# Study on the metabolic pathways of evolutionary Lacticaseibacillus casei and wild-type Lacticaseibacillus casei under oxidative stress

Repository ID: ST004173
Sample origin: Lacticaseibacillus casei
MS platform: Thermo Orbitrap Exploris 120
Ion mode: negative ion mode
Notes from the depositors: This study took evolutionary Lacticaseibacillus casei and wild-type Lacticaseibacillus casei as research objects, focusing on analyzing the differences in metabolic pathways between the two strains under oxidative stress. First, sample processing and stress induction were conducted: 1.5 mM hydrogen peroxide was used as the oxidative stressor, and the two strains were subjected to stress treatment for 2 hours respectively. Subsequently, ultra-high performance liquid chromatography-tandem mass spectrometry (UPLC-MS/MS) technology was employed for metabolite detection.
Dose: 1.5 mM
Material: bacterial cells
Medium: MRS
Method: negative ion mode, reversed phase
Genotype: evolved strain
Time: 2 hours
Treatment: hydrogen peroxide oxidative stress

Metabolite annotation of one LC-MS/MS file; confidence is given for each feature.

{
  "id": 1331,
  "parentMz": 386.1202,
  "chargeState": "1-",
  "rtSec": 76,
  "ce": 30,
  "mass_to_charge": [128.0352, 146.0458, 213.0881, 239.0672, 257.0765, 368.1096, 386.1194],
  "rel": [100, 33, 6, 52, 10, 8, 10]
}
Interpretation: Ion formula C15H20N3O9-; adduct and structure open. (p = 0.99).
Peak formulas, by exact mass: 386.1194 = C15H20N3O9- (precursor); 368.1096 = C15H18N3O8-; 239.0672 = C10H11N2O5-; 213.0881 = C9H13N2O4-; 146.0458 = C5H8NO4-; 128.0352 = C5H6NO3-

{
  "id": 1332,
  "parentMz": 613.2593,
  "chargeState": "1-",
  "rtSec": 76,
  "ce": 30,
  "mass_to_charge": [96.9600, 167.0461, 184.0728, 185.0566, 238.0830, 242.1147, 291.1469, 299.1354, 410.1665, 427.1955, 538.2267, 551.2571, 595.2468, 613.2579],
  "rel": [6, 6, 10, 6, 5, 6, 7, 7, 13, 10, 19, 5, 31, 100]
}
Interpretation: Ion C24H37N8O11-, likely [M-H]- of C24H38N8O11; structure open. (p = 0.98).
Peak formulas, by exact mass: 613.2579 = C24H37N8O11- (precursor); 595.2468 = C24H35N8O10-; 551.2571 = C23H35N8O8-; 538.2267 = C22H32N7O9-; 427.1955 = C17H27N6O7-; 410.1665 = C16H28NO11-; 291.1469 = C14H19N4O3-; 242.1147 = C10H16N3O4-; 238.0830 = C10H12N3O4-; 185.0566 = C7H9N2O4-; 184.0728 = C7H10N3O3-; 167.0461 = C7H7N2O3-

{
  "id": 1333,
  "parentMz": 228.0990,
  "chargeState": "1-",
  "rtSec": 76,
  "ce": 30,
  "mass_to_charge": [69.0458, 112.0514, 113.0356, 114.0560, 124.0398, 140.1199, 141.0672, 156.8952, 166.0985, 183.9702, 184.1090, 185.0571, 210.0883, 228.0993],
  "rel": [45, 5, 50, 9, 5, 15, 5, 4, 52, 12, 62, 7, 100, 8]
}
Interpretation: Ion C9H14N3O4-, likely [M-H]- of C9H15N3O4; structure open. (p = 0.96).
Peak formulas, by exact mass: 228.0993 = C9H14N3O4- (precursor); 210.0883 = C9H12N3O3-; 185.0571 = C7H9N2O4-; 184.1090 = C8H14N3O2-; 166.0985 = C8H12N3O-; 141.0672 = C6H9N2O2-; 140.1199 = C7H14N3-; 124.0398 = C6H6NO2-; 114.0560 = C5H8NO2-; 113.0356 = C4H5N2O2-; 112.0514 = C4H6N3O-; 69.0458 = C3H5N2-

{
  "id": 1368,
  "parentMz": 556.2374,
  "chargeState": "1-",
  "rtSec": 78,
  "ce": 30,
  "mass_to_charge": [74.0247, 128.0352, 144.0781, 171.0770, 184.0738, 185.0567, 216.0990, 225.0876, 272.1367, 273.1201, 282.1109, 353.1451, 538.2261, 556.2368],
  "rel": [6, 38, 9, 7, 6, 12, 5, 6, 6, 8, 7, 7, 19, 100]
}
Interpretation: Ion C22H34N7O10-, likely [M-H]- of C22H35N7O10; structure open. (p = 0.90).
Peak formulas, by exact mass: 556.2368 = C22H34N7O10- (precursor); 538.2261 = C22H32N7O9-; 353.1451 = C14H25O10-; 282.1109 = C13H12N7O-; 273.1201 = C10H17N4O5-; 272.1367 = C10H18N5O4-; 225.0876 = C10H13N2O4-; 216.0990 = C8H14N3O4-; 185.0567 = C7H9N2O4-; 184.0738 = C9H12O4-•; 171.0770 = C7H11N2O3-; 144.0781 = C5H10N3O2-; 128.0352 = C5H6NO3-; 74.0247 = C2H4NO2-

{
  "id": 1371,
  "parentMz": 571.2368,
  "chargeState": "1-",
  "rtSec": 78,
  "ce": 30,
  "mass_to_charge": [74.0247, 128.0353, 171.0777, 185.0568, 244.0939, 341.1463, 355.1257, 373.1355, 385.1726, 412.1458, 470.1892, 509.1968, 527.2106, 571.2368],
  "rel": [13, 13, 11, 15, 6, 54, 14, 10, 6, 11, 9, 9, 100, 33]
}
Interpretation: Ion C23H35N6O11-, likely [M-H]- of C23H36N6O11; structure open. (p = 0.99).
Peak formulas, by exact mass: 571.2368 = C23H35N6O11- (precursor); 527.2106 = C21H31N6O10-; 470.1892 = C19H28N5O9-; 412.1458 = C13H24N4O11-•; 373.1355 = C14H21N4O8-; 355.1257 = C14H19N4O7-; 244.0939 = C9H14N3O5-; 185.0568 = C7H9N2O4-; 171.0777 = C7H11N2O3-; 128.0353 = C5H6NO3-; 74.0247 = C2H4NO2-

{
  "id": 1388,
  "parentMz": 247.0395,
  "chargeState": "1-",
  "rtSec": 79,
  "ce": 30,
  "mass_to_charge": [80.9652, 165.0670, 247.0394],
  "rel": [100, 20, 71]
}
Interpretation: Ion C8H11N2O5S-, likely [M-H]- of C8H12N2O5S; structure open. (p = 1.00).
Peak formulas, by exact mass: 247.0394 = C8H11N2O5S- (precursor); 165.0670 = C8H9N2O2-; 80.9652 = HO3S-

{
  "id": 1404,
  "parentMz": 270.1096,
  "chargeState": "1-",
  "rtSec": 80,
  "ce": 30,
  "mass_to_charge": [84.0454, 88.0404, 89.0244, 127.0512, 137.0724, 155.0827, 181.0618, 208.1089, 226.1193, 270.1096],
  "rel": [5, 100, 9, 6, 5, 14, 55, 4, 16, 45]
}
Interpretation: Ion formula C11H16N3O5-; adduct and structure open. (p = 1.00).
Peak formulas, by exact mass: 270.1096 = C11H16N3O5- (precursor); 226.1193 = C10H16N3O3-; 208.1089 = C10H14N3O2-; 181.0618 = C8H9N2O3-; 155.0827 = C7H11N2O2-; 137.0724 = C7H9N2O-; 127.0512 = C5H7N2O2-; 89.0244 = C3H5O3-; 88.0404 = C3H6NO2-; 84.0454 = C4H6NO-

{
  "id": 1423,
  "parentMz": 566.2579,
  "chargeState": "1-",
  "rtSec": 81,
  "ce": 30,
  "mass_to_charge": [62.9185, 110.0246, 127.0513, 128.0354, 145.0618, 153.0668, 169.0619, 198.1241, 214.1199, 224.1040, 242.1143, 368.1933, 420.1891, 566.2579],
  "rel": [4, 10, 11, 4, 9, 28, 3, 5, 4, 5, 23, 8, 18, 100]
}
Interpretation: Ion C24H36N7O9-, likely [M-H]- of C24H37N7O9; structure open. (p = 0.97).
Peak formulas, by exact mass: 566.2579 = C24H36N7O9- (precursor); 420.1891 = C19H26N5O6-; 242.1143 = C10H16N3O4-; 224.1040 = C10H14N3O3-; 214.1199 = C9H16N3O3-; 198.1241 = C9H16N3O2-; 169.0619 = C7H9N2O3-; 153.0668 = C7H9N2O2-; 145.0618 = C5H9N2O3-; 128.0354 = C5H6NO3-; 127.0513 = C5H7N2O2-; 110.0246 = C5H4NO2-

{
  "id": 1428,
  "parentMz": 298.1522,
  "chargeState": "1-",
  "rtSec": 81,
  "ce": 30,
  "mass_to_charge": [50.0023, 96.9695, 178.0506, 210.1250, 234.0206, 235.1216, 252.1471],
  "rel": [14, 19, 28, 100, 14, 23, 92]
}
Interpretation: Ion formula C12H20N5O4-; adduct and structure open. (p = 0.99).
Peak formulas, by exact mass: 252.1471 = C11H18N5O2-; 210.1250 = C10H16N3O2-; 178.0506 = C9H8NO3-

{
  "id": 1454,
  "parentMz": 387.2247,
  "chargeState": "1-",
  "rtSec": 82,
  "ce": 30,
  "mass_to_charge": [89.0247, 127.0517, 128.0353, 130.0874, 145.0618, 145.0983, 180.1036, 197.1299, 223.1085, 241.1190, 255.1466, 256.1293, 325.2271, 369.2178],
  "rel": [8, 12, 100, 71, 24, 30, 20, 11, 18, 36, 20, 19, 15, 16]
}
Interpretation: Ion formula C17H31N4O6-; adduct and structure open. (p = 1.00).
Peak formulas, by exact mass: 256.1293 = C11H18N3O4-; 255.1466 = C11H19N4O3-; 241.1190 = C11H17N2O4-; 223.1085 = C11H15N2O3-; 197.1299 = C10H17N2O2-; 180.1036 = C10H14NO2-; 145.0983 = C6H13N2O2-; 145.0618 = C5H9N2O3-; 130.0874 = C6H12NO2-; 128.0353 = C5H6NO3-; 127.0517 = C5H7N2O2-; 89.0247 = C3H5O3-

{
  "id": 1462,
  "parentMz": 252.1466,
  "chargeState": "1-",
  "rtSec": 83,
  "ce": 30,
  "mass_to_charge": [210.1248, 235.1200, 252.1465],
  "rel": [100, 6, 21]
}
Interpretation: Ion formula C11H18N5O2-; adduct and structure open. Class: Carboxylic acids and derivatives. (p = 1.00).
Peak formulas, by exact mass: 252.1465 = C11H18N5O2- (precursor); 235.1200 = C11H15N4O2-; 210.1248 = C10H16N3O2-

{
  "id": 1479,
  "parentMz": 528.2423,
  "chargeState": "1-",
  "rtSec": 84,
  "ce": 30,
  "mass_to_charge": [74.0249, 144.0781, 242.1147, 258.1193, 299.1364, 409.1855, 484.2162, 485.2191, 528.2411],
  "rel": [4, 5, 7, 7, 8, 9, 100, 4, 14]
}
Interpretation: Ion C21H34N7O9-, likely [M-H]- of C21H35N7O9; structure open. (p = 0.99).
Peak formulas, by exact mass: 528.2411 = C21H34N7O9- (precursor); 484.2162 = C19H30N7O8-; 299.1364 = C12H19N4O5-; 258.1193 = C8H20NO8-; 242.1147 = C10H16N3O4-; 144.0781 = C5H10N3O2-; 74.0249 = C2H4NO2-
